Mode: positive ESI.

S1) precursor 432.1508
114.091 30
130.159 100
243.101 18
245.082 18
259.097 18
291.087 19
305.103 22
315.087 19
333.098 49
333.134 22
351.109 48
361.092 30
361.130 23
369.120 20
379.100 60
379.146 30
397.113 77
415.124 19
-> The ion is C18H26NO11+. (p = 0.95). It comes off at 158 s.
Annotated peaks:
415.124 C18H23O11+
397.113 C18H21O10+
361.092 C18H17O8+
351.109 C17H19O8+
315.087 C17H15O6+
305.103 C16H17O6+
291.087 C15H15O6+
259.097 C15H15O4+
243.101 C15H15O3+

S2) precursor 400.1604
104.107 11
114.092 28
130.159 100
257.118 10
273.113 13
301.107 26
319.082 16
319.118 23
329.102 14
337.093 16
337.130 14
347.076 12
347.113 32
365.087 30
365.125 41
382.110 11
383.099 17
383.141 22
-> The ion is C18H26NO9+. (p = 1.00). It comes off at 159 s.
Annotated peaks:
347.113 C18H19O7+
337.093 C16H17O8+
329.102 C18H17O6+
319.118 C17H19O6+
319.082 C16H15O7+
301.107 C17H17O5+
273.113 C16H17O4+
257.118 C16H17O3+

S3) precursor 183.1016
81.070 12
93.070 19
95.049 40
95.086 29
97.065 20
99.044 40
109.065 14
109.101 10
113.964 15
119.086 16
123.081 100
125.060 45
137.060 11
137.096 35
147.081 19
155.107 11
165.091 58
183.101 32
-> The ion is C10H15O3+. (p = 1.00). It comes off at 160 s.
Annotated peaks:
183.101 C10H15O3+ precursor
165.091 C10H13O2+
155.107 C9H15O2+
147.081 C10H11O+
137.096 C9H13O+
137.060 C8H9O2+
125.060 C7H9O2+
119.086 C9H11+
109.101 C8H13+
109.065 C7H9O+
99.044 C5H7O2+
97.065 C6H9O+
95.086 C7H11+
95.049 C6H7O+
93.070 C7H9+
81.070 C6H9+

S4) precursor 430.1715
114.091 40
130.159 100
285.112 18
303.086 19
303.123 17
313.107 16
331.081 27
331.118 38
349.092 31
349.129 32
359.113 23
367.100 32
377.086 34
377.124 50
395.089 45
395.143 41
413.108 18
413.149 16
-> The ion is C19H28NO10+. (p = 0.99). It comes off at 161 s.
Annotated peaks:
377.124 C19H21O8+
359.113 C19H19O7+
349.129 C18H21O7+
349.092 C17H17O8+
331.118 C18H19O6+
331.081 C17H15O7+
313.107 C18H17O5+
303.123 C17H19O5+
303.086 C16H15O6+
285.112 C17H17O4+

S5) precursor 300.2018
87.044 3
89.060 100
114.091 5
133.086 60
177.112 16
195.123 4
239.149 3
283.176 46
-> Best structure, with high confidence: Hexaethylene glycol, OCCOCCOCCOCCOCCOCCO (C12H26O7, [M+NH4]+). Class: Organooxygen compounds. (p = 0.95). It comes off at 161 s.
Annotated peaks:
283.176 C12H27O7+
89.060 C4H9O2+ (piece *CCOCCO)
Chance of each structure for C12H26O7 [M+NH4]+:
Hexaethylene glycol, OCCOCCOCCOCCOCCOCCO, p=0.95
none of these, p=0.05

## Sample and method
Source given for the study: environmental samples
Mass spectrometer: Q Exactive
Study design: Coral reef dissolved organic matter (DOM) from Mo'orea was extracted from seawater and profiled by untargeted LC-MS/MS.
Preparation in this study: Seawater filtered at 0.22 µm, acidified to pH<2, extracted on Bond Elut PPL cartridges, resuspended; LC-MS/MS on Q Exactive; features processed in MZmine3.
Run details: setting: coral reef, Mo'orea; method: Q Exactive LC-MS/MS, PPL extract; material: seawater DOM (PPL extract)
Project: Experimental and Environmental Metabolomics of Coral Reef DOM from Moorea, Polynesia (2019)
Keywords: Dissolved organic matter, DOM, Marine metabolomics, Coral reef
